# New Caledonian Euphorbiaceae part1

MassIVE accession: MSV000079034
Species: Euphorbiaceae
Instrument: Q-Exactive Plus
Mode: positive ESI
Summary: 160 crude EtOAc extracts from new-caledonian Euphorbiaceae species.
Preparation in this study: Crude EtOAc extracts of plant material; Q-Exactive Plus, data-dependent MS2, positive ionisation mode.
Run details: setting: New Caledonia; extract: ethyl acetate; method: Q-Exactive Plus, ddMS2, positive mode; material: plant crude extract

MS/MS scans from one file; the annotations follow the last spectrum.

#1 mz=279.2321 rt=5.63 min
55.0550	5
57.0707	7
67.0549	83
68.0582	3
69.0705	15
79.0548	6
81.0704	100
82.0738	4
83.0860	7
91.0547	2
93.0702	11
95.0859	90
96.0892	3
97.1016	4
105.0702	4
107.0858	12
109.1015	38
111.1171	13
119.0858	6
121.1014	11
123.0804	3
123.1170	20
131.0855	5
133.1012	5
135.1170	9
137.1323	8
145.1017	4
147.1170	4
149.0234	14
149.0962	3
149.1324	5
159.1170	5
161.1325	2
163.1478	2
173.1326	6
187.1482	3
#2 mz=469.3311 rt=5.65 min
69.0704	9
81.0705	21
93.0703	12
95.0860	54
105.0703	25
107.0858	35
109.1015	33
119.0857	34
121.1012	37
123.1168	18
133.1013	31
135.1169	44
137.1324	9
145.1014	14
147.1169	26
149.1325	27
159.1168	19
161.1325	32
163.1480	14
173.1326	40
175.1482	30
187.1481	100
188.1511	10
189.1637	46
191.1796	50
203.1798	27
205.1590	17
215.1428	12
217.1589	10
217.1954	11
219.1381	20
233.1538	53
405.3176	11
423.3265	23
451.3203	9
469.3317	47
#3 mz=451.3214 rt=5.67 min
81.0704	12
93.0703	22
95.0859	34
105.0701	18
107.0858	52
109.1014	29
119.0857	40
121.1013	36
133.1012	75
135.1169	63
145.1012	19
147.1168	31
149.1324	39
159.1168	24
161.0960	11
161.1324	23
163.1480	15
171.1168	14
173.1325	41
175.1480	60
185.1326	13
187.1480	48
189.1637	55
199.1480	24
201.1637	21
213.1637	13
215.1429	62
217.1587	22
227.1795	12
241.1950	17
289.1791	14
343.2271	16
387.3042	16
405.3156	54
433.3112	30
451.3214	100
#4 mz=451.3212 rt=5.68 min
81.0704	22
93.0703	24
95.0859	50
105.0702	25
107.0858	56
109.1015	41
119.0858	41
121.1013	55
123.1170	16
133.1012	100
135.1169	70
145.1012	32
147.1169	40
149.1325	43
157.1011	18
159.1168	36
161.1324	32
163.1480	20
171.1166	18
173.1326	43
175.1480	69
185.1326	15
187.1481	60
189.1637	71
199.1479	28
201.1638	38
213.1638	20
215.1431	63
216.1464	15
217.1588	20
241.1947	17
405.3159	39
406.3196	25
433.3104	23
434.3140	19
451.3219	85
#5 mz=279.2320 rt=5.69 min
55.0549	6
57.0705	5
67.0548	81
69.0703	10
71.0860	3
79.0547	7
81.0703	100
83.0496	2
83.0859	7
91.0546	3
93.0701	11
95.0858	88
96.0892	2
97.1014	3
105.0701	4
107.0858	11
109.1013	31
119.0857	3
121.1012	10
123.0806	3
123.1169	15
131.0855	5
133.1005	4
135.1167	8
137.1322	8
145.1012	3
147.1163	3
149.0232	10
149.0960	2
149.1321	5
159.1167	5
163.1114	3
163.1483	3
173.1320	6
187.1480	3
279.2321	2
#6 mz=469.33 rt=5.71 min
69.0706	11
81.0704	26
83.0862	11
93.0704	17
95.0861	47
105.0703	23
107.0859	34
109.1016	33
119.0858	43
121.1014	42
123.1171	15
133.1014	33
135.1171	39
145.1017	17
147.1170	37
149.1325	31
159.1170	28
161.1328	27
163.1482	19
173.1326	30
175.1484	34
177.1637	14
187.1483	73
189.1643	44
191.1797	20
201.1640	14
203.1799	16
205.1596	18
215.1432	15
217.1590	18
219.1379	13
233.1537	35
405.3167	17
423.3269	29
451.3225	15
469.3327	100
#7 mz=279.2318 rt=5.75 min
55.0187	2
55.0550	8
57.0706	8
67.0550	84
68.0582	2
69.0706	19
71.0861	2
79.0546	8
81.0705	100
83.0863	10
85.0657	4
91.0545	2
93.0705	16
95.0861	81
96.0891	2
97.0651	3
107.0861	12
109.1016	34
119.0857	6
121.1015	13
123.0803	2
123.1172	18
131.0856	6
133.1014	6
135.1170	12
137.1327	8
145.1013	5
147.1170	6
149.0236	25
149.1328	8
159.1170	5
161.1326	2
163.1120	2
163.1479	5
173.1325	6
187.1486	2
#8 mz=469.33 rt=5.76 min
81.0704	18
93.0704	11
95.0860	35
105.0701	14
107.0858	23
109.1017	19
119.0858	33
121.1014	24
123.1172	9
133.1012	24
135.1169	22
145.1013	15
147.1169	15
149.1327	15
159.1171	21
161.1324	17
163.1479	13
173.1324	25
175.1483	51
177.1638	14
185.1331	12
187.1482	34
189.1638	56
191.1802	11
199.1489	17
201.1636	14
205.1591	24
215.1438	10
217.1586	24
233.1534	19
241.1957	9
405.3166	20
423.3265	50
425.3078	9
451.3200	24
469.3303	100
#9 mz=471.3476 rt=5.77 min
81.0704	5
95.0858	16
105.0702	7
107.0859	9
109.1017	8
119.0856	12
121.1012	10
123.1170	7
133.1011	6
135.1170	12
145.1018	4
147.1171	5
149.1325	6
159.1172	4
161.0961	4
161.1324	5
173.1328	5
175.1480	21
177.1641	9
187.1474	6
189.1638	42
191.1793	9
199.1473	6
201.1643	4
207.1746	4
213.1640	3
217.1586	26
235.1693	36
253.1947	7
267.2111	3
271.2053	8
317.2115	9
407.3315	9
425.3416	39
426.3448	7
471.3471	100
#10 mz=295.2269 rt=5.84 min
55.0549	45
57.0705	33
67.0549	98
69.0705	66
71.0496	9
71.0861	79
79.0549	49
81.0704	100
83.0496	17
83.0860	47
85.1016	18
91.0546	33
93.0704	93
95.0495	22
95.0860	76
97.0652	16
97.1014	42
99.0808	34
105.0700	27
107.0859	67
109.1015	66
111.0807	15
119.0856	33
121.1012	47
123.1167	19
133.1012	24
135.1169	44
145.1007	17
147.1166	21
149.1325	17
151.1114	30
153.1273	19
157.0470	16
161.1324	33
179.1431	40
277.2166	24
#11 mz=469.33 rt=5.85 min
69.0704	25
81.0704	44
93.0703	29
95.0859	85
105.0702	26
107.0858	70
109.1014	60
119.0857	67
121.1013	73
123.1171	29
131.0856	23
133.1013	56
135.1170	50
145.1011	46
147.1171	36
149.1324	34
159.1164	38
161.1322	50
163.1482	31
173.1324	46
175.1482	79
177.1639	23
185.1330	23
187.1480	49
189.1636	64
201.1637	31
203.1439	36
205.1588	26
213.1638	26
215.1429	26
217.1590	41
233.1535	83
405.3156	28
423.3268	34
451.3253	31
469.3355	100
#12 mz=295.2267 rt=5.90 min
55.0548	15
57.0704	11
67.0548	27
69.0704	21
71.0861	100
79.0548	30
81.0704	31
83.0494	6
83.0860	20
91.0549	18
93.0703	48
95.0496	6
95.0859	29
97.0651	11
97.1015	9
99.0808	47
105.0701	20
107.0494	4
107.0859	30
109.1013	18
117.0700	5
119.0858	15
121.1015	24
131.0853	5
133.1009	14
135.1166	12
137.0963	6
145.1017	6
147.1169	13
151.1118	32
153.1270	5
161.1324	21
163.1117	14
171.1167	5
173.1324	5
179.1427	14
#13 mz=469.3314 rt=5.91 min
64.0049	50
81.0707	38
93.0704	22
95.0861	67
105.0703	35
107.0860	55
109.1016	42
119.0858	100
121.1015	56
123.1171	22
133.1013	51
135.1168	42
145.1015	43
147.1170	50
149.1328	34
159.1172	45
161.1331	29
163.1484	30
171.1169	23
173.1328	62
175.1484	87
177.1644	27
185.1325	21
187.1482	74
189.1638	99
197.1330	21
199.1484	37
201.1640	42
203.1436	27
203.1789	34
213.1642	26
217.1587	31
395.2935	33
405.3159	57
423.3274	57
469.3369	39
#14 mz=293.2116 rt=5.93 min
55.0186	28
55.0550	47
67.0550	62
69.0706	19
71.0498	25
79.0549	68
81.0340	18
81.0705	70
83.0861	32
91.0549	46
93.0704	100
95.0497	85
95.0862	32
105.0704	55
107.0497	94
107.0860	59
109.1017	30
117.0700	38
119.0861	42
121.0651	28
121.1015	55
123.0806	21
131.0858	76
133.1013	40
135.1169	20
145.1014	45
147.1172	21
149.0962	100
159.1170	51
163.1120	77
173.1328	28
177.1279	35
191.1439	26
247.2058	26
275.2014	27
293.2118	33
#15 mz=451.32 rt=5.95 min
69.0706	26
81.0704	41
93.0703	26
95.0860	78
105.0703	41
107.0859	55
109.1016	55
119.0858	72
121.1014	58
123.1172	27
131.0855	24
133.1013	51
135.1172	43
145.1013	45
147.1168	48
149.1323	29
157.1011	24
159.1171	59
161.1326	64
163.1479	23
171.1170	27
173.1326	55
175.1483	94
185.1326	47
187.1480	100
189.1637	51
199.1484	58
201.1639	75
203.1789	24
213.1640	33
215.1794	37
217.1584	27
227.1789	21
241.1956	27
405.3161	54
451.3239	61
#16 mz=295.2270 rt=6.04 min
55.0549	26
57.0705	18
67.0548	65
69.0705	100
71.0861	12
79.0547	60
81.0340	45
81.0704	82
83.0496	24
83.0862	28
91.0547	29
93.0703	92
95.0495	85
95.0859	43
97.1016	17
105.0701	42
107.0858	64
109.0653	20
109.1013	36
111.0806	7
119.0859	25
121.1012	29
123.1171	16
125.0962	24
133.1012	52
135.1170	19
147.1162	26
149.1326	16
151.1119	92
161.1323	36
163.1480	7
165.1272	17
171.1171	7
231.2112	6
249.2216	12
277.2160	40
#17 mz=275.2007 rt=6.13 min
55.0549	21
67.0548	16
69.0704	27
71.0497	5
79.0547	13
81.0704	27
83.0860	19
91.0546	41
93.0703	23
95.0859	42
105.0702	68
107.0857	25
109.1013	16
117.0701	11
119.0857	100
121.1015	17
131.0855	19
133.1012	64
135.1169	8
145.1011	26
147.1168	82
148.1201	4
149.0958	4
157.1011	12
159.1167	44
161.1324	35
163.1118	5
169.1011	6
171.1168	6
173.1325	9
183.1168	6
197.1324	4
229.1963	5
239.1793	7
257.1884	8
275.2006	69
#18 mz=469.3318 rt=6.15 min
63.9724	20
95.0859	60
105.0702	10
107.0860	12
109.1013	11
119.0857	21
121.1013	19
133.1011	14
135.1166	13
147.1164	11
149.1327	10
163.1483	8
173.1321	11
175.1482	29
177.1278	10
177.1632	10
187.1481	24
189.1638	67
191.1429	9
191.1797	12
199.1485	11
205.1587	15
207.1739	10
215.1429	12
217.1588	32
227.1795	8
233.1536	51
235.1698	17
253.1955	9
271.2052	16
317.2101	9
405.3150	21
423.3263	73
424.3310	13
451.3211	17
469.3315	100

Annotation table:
1 (279.2321): [M+H-H2O]+ of FA 18:2;O, C18H32O3; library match, given at the level the spectrum supports.
Annotated peaks: 163.1478: C12H19+ loss of C6H12O2 | 149.1324: C11H17+ loss of C7H14O2 | 149.0962: C10H13O+ loss of C8H18O | 137.1323: C10H17+ loss of C8H14O2 | 131.0855: C10H11+ loss of C8H20O2 | 123.1170: C9H15+ loss of C9H16O2 | 123.0804: C8H11O+ loss of C10H20O | 119.0858: C9H11+ loss of C9H20O2 | 109.1015: C8H13+ loss of C10H18O2 | 107.0858: C8H11+ loss of C10H20O2 | 105.0702: C8H9+ loss of C10H22O2 | 97.1016: C7H13+ loss of C11H18O2 | 95.0859: C7H11+ loss of C11H20O2 | 93.0702: C7H9+ loss of C11H22O2 | 91.0547: C7H7+ loss of C11H24O2 | 83.0860: C6H11+ loss of C12H20O2 | 81.0704: C6H9+ loss of C12H22O2 | 79.0548: C6H7+ | 69.0705: C5H9+ | 67.0549: C5H7+ | 57.0707: C4H9+ | 55.0550: C4H7+
2 (469.3311): Level 3: C30H44O4 | [M+H]+ | CC1(C(=O)O)CCC2(C)CCC3(C)C(=C2C1)CC(=O)C1C2(C)CCC(=O)C(C)(C)C2CCC13C or isomer.
Annotated peaks: 469.3317: C30H45O4+ (precursor) | 451.3203: C30H43O3+ loss of H2O | 423.3265: C29H43O2+ loss of CH2O2 | 217.1589: C15H21O+ | 215.1428: C15H19O+ | 189.1637: C14H21+ | 187.1481: C14H19+ | 175.1482: C13H19+ | 173.1326: C13H17+ | 163.1480: C12H19+ | 161.1325: C12H17+ | 159.1168: C12H15+ | 149.1325: C11H17+ | 123.1168: C9H15+ | 119.0857: C9H11+ | 109.1015: C8H13+ | 107.0858: C8H11+ | 105.0703: C8H9+ | 95.0860: C7H11+ | 93.0703: C7H9+ | 81.0705: C6H9+ | 69.0704: C5H9+
3 (451.3214): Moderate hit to Dysolenticin B, CC(C)=CC1C=C(C2CCC3(C)C4=CCC5C(C)(C)C(=O)CCC5(C)C4CCC23C)C(=O)O1; C30H42O3 as [M+H]+. The formula is firmer than the structure. Possibly an in-source product of 6.
Annotated peaks: 451.3214: C30H43O3+ (precursor) | 433.3112: C30H41O2+ loss of H2O | 405.3156: C29H41O+ loss of CH2O2 | 387.3042: C29H39+ loss of CH2O2 + H2O | 241.1950: C18H25+ | 227.1795: C17H23+ | 217.1587: C15H21O+ | 213.1637: C16H21+ | 201.1637: C15H21+ | 199.1480: C15H19+ | 189.1637: C14H21+ | 187.1480: C14H19+ | 185.1326: C14H17+ | 175.1480: C13H19+ | 173.1325: C13H17+ | 171.1168: C13H15+ | 163.1480: C12H19+ | 161.1324: C12H17+ | 159.1168: C12H15+ | 149.1324: C11H17+ | 119.0857: C9H11+ | 107.0858: C8H11+
4 (451.3212): [M+H]+ of C30H42O3. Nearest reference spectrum Dysolenticin B, CC(C)=CC1C=C(C2CCC3(C)C4=CCC5C(C)(C)C(=O)CCC5(C)C4CCC23C)C(=O)O1; the fit is partial, so an isomer is as likely. May be an in-source fragment of 6.
Annotated peaks: 451.3219: C30H43O3+ (precursor) | 433.3104: C30H41O2+ loss of H2O | 405.3159: C29H41O+ loss of CH2O2 | 241.1947: C18H25+ | 217.1588: C15H21O+ | 213.1638: C16H21+ | 201.1638: C15H21+ | 199.1479: C15H19+ | 189.1637: C14H21+ | 187.1481: C14H19+ | 185.1326: C14H17+ | 175.1480: C13H19+ | 173.1326: C13H17+ | 171.1166: C13H15+ | 163.1480: C12H19+ | 161.1324: C12H17+ | 159.1168: C12H15+ | 157.1011: C12H13+ | 149.1325: C11H17+ | 119.0858: C9H11+ | 107.0858: C8H11+
5 (279.2320): FA 18:3, C18H30O2, [M+H]+ (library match).
Annotated peaks: 279.2321: C18H31O2+ (precursor) | 163.1483: C12H19+ loss of C6H12O2 | 163.1114: C11H15O+ loss of C7H16O | 149.1321: C11H17+ loss of C7H14O2 | 149.0960: C10H13O+ loss of C8H18O | 137.1322: C10H17+ loss of C8H14O2 | 131.0855: C10H11+ loss of C8H20O2 | 123.1169: C9H15+ loss of C9H16O2 | 123.0806: C8H11O+ loss of C10H20O | 119.0857: C9H11+ loss of C9H20O2 | 109.1013: C8H13+ loss of C10H18O2 | 107.0858: C8H11+ loss of C10H20O2 | 105.0701: C8H9+ loss of C10H22O2 | 97.1014: C7H13+ loss of C11H18O2 | 95.0858: C7H11+ loss of C11H20O2 | 93.0701: C7H9+ loss of C11H22O2 | 83.0859: C6H11+ loss of C12H20O2 | 81.0703: C6H9+ loss of C12H22O2 | 79.0547: C6H7+ | 69.0703: C5H9+ | 67.0548: C5H7+ | 55.0549: C4H7+
6 (469.3300): Level 3: C30H44O4 | [M+H]+ | CC1(C(=O)O)CCC2(C)CCC3(C)C(=C2C1)CC(=O)C1C2(C)CCC(=O)C(C)(C)C2CCC13C or isomer.
Annotated peaks: 469.3327: C30H45O4+ (precursor) | 451.3225: C30H43O3+ loss of H2O | 423.3269: C29H43O2+ loss of CH2O2 | 217.1590: C15H21O+ | 215.1432: C15H19O+ | 189.1643: C14H21+ | 187.1483: C14H19+ | 177.1637: C13H21+ | 175.1484: C13H19+ | 173.1326: C13H17+ | 163.1482: C12H19+ | 161.1328: C12H17+ | 159.1170: C12H15+ | 149.1325: C11H17+ | 123.1171: C9H15+ | 119.0858: C9H11+ | 109.1016: C8H13+ | 107.0859: C8H11+ | 105.0703: C8H9+ | 95.0861: C7H11+ | 93.0704: C7H9+ | 81.0704: C6H9+ | 69.0706: C5H9+
7 (279.2318): FA 18:2;O, C18H32O3, [M+H-H2O]+ (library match). The places of the oxygens and of any double bond are not determined.
Annotated peaks: 163.1479: C12H19+ loss of C6H12O2 | 163.1120: C11H15O+ loss of C7H16O | 149.1328: C11H17+ loss of C7H14O2 | 137.1327: C10H17+ loss of C8H14O2 | 131.0856: C10H11+ loss of C8H20O2 | 123.1172: C9H15+ loss of C9H16O2 | 123.0803: C8H11O+ loss of C10H20O | 119.0857: C9H11+ loss of C9H20O2 | 109.1016: C8H13+ loss of C10H18O2 | 107.0861: C8H11+ loss of C10H20O2 | 97.0651: C6H9O+ loss of C12H22O | 95.0861: C7H11+ loss of C11H20O2 | 93.0705: C7H9+ loss of C11H22O2 | 91.0545: C7H7+ loss of C11H24O2 | 85.0657: C5H9O+ loss of C13H22O | 83.0863: C6H11+ loss of C12H20O2 | 81.0705: C6H9+ loss of C12H22O2 | 79.0546: C6H7+ | 71.0861: C5H11+ | 69.0706: C5H9+ | 67.0550: C5H7+ | 57.0706: C4H9+ | 55.0550: C4H7+
8 (469.3300): C30H44O4, [M+H]+: CC1(C(=O)O)CCC2(C)CCC3(C)C(=C2C1)CC(=O)C1C2(C)CCC(=O)C(C)(C)C2CCC13C or an isomer (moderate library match).
Annotated peaks: 469.3303: C30H45O4+ (precursor) | 451.3200: C30H43O3+ loss of H2O | 423.3265: C29H43O2+ loss of CH2O2 | 217.1586: C15H21O+ | 215.1438: C15H19O+ | 199.1489: C15H19+ | 189.1638: C14H21+ | 187.1482: C14H19+ | 177.1638: C13H21+ | 175.1483: C13H19+ | 173.1324: C13H17+ | 163.1479: C12H19+ | 161.1324: C12H17+ | 159.1171: C12H15+ | 149.1327: C11H17+ | 123.1172: C9H15+ | 119.0858: C9H11+ | 109.1017: C8H13+ | 107.0858: C8H11+ | 105.0701: C8H9+ | 95.0860: C7H11+ | 93.0704: C7H9+ | 81.0704: C6H9+
9 (471.3476): Level 3: C30H46O4 | [M+H]+ | enoxolone or isomer | CC1(C(=O)O)CCC2(C)CCC3(C)C(=CC(=O)C4C5(C)CCC(O)C(C)(C)C5CCC43C)C2C1 Could also be CC1(C(=O)O)CCC2(C)CCC3(C)C(=C2C1)CC(=O)C1C2(C)CCC(O)C(C)(C)C2CCC13C.
Annotated peaks: 471.3471: C30H47O4+ (precursor) | 425.3416: C29H45O2+ loss of CH2O2 | 407.3315: C29H43O+ loss of CH2O2 + H2O | 317.2115: C20H29O3+ loss of C10H18O | 271.2053: C19H27O+ | 253.1947: C19H25+ | 235.1693: C15H23O2+ | 217.1586: C15H21O+ | 191.1793: C14H23+ | 189.1638: C14H21+ | 177.1641: C13H21+ | 175.1480: C13H19+ | 173.1328: C13H17+ | 161.1324: C12H17+ | 149.1325: C11H17+ | 123.1170: C9H15+ | 119.0856: C9H11+ | 109.1017: C8H13+ | 107.0859: C8H11+ | 95.0858: C7H11+ | 81.0704: C6H9+
10 (295.2269): FA 18:3;O, C18H30O3, [M+H]+ (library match).
Annotated peaks: 277.2166: C18H29O2+ loss of H2O | 179.1431: C12H19O+ loss of C6H12O2 | 161.1324: C12H17+ loss of C6H14O3 | 153.1273: C10H17O+ loss of C8H14O2 | 151.1114: C10H15O+ loss of C8H16O2 | 149.1325: C11H17+ loss of C7H14O3 | 123.1167: C9H15+ loss of C9H16O3 | 119.0856: C9H11+ loss of C9H20O3 | 109.1015: C8H13+ loss of C10H18O3 | 107.0859: C8H11+ loss of C10H20O3 | 105.0700: C8H9+ loss of C10H22O3 | 99.0808: C6H11O+ loss of C12H20O2 | 97.1014: C7H13+ loss of C11H18O3 | 97.0652: C6H9O+ loss of C12H22O2 | 95.0860: C7H11+ | 95.0495: C6H7O+ | 93.0704: C7H9+ | 91.0546: C7H7+ | 85.1016: C6H13+ | 83.0860: C6H11+ | 83.0496: C5H7O+ | 81.0704: C6H9+ | 79.0549: C6H7+ | 71.0861: C5H11+ | 71.0496: C4H7O+ | 69.0705: C5H9+ | 67.0549: C5H7+ | 57.0705: C4H9+ | 55.0549: C4H7+
11 (469.3300): [M+H]+ of C30H44O4; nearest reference CC1(C(=O)O)CCC2(C)CCC3(C)C(=C2C1)CC(=O)C1C2(C)CCC(=O)C(C)(C)C2CCC13C, or a close isomer.
Annotated peaks: 469.3355: C30H45O4+ (precursor) | 423.3268: C29H43O2+ loss of CH2O2 | 217.1590: C15H21O+ | 215.1429: C15H19O+ | 189.1636: C14H21+ | 187.1480: C14H19+ | 177.1639: C13H21+ | 175.1482: C13H19+ | 173.1324: C13H17+ | 163.1482: C12H19+ | 161.1322: C12H17+ | 159.1164: C12H15+ | 149.1324: C11H17+ | 131.0856: C10H11+ | 123.1171: C9H15+ | 119.0857: C9H11+ | 109.1014: C8H13+ | 107.0858: C8H11+ | 105.0702: C8H9+ | 95.0859: C7H11+ | 93.0703: C7H9+ | 81.0704: C6H9+ | 69.0704: C5H9+
12 (295.2267): [M+H]+ of FA 18:3;O, C18H30O3; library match, given at the level the spectrum supports.
Annotated peaks: 179.1427: C12H19O+ loss of C6H12O2 | 163.1117: C11H15O+ loss of C7H16O2 | 161.1324: C12H17+ loss of C6H14O3 | 153.1270: C10H17O+ loss of C8H14O2 | 151.1118: C10H15O+ loss of C8H16O2 | 137.0963: C9H13O+ loss of C9H18O2 | 131.0853: C10H11+ loss of C8H20O3 | 119.0858: C9H11+ loss of C9H20O3 | 117.0700: C9H9+ loss of C9H22O3 | 109.1013: C8H13+ loss of C10H18O3 | 107.0859: C8H11+ loss of C10H20O3 | 107.0494: C7H7O+ loss of C11H24O2 | 105.0701: C8H9+ loss of C10H22O3 | 99.0808: C6H11O+ loss of C12H20O2 | 97.1015: C7H13+ loss of C11H18O3 | 97.0651: C6H9O+ loss of C12H22O2 | 95.0859: C7H11+ | 95.0496: C6H7O+ | 93.0703: C7H9+ | 91.0549: C7H7+ | 83.0860: C6H11+ | 83.0494: C5H7O+ | 81.0704: C6H9+ | 79.0548: C6H7+ | 71.0861: C5H11+ | 69.0704: C5H9+ | 67.0548: C5H7+ | 57.0704: C4H9+ | 55.0548: C4H7+
13 (469.3314): [M+H]+ of C30H44O4; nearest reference CC1(C(=O)O)CCC2(C)CCC3(C)C(=C2C1)CC(=O)C1C2(C)CCC(=O)C(C)(C)C2CCC13C, or a close isomer.
Annotated peaks: 469.3369: C30H45O4+ (precursor) | 423.3274: C29H43O2+ loss of CH2O2 | 217.1587: C15H21O+ | 199.1484: C15H19+ | 197.1330: C15H17+ | 189.1638: C14H21+ | 187.1482: C14H19+ | 177.1644: C13H21+ | 175.1484: C13H19+ | 173.1328: C13H17+ | 171.1169: C13H15+ | 163.1484: C12H19+ | 161.1331: C12H17+ | 159.1172: C12H15+ | 149.1328: C11H17+ | 123.1171: C9H15+ | 119.0858: C9H11+ | 109.1016: C8H13+ | 107.0860: C8H11+ | 105.0703: C8H9+ | 95.0861: C7H11+ | 93.0704: C7H9+ | 81.0707: C6H9+
14 (293.2116): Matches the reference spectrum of FA 18:3;O2: C18H30O4, ion [M+H-H2O]+.
Annotated peaks: 293.2118: C18H29O3+ (precursor) | 275.2014: C18H27O2+ loss of H2O | 247.2058: C17H27O+ loss of CH2O2 | 173.1328: C13H17+ loss of C5H12O3 | 163.1120: C11H15O+ loss of C7H14O2 | 159.1170: C12H15+ loss of C6H14O3 | 149.0962: C10H13O+ loss of C8H16O2 | 131.0858: C10H11+ loss of C8H18O3 | 123.0806: C8H11O+ loss of C10H18O2 | 119.0861: C9H11+ loss of C9H18O3 | 117.0700: C9H9+ loss of C9H20O3 | 109.1017: C8H13+ loss of C10H16O3 | 107.0860: C8H11+ loss of C10H18O3 | 107.0497: C7H7O+ loss of C11H22O2 | 105.0704: C8H9+ loss of C10H20O3 | 95.0862: C7H11+ loss of C11H18O3 | 95.0497: C6H7O+ loss of C12H22O2 | 93.0704: C7H9+ | 91.0549: C7H7+ | 83.0861: C6H11+ | 81.0705: C6H9+ | 79.0549: C6H7+ | 69.0706: C5H9+ | 67.0550: C5H7+ | 55.0550: C4H7+ | 55.0186: C3H3O+
15 (451.3200): [M+H]+ of C30H42O3. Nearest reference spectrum Dysolenticin B, CC(C)=CC1C=C(C2CCC3(C)C4=CCC5C(C)(C)C(=O)CCC5(C)C4CCC23C)C(=O)O1; the fit is partial, so an isomer is as likely.
Annotated peaks: 451.3239: C30H43O3+ (precursor) | 405.3161: C29H41O+ loss of CH2O2 | 241.1956: C18H25+ | 227.1789: C17H23+ | 217.1584: C15H21O+ | 215.1794: C16H23+ | 213.1640: C16H21+ | 203.1789: C15H23+ | 201.1639: C15H21+ | 199.1484: C15H19+ | 189.1637: C14H21+ | 187.1480: C14H19+ | 185.1326: C14H17+ | 175.1483: C13H19+ | 173.1326: C13H17+ | 171.1170: C13H15+ | 163.1479: C12H19+ | 161.1326: C12H17+ | 159.1171: C12H15+ | 157.1011: C12H13+ | 149.1323: C11H17+ | 131.0855: C10H11+ | 119.0858: C9H11+ | 107.0859: C8H11+
16 (295.2270): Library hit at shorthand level: FA 18:3;O | C18H30O3 | [M+H]+.
Annotated peaks: 277.2160: C18H29O2+ loss of H2O | 249.2216: C17H29O+ loss of CH2O2 | 231.2112: C17H27+ loss of CH2O2 + H2O | 165.1272: C11H17O+ loss of C7H14O2 | 163.1480: C12H19+ loss of C6H12O3 | 161.1323: C12H17+ loss of C6H14O3 | 151.1119: C10H15O+ loss of C8H16O2 | 149.1326: C11H17+ loss of C7H14O3 | 125.0962: C8H13O+ loss of C10H18O2 | 123.1171: C9H15+ loss of C9H16O3 | 119.0859: C9H11+ loss of C9H20O3 | 111.0806: C7H11O+ loss of C11H20O2 | 109.1013: C8H13+ loss of C10H18O3 | 109.0653: C7H9O+ loss of C11H22O2 | 107.0858: C8H11+ loss of C10H20O3 | 105.0701: C8H9+ loss of C10H22O3 | 97.1016: C7H13+ loss of C11H18O3 | 95.0859: C7H11+ | 95.0495: C6H7O+ | 93.0703: C7H9+ | 91.0547: C7H7+ | 83.0862: C6H11+ | 83.0496: C5H7O+ | 81.0704: C6H9+ | 81.0340: C5H5O+ | 79.0547: C6H7+ | 71.0861: C5H11+ | 69.0705: C5H9+ | 67.0548: C5H7+ | 57.0705: C4H9+ | 55.0549: C4H7+
17 (275.2007): FA 18:4;O, C18H28O3, [M+H-H2O]+ (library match).
Annotated peaks: 275.2006: C18H27O2+ (precursor) | 229.1963: C17H25+ loss of CH2O2 | 173.1325: C13H17+ loss of C5H10O2 | 171.1168: C13H15+ loss of C5H12O2 | 163.1118: C11H15O+ loss of C7H12O | 161.1324: C12H17+ loss of C6H10O2 | 159.1167: C12H15+ loss of C6H12O2 | 157.1011: C12H13+ loss of C6H14O2 | 149.0958: C10H13O+ loss of C8H14O | 131.0855: C10H11+ loss of C8H16O2 | 119.0857: C9H11+ loss of C9H16O2 | 117.0701: C9H9+ loss of C9H18O2 | 109.1013: C8H13+ loss of C10H14O2 | 107.0857: C8H11+ loss of C10H16O2 | 105.0702: C8H9+ loss of C10H18O2 | 95.0859: C7H11+ loss of C11H16O2 | 93.0703: C7H9+ loss of C11H18O2 | 91.0546: C7H7+ loss of C11H20O2 | 83.0860: C6H11+ loss of C12H16O2 | 81.0704: C6H9+ loss of C12H18O2 | 79.0547: C6H7+ loss of C12H20O2 | 69.0704: C5H9+ | 67.0548: C5H7+ | 55.0549: C4H7+
18 (469.3318): Level 3: C30H44O4 | [M+H]+ | CC1(C(=O)O)CCC2(C)CCC3(C)C(=C2C1)CC(=O)C1C2(C)CCC(=O)C(C)(C)C2CCC13C or isomer.
Annotated peaks: 469.3315: C30H45O4+ (precursor) | 451.3211: C30H43O3+ loss of H2O | 423.3263: C29H43O2+ loss of CH2O2 | 405.3150: C29H41O+ loss of CH2O2 + H2O | 233.1536: C15H21O2+ | 217.1588: C15H21O+ | 205.1587: C14H21O+ | 189.1638: C14H21+ | 177.1632: C13H21+ | 175.1482: C13H19+ | 119.0857: C9H11+ | 107.0860: C8H11+ | 95.0859: C7H11+
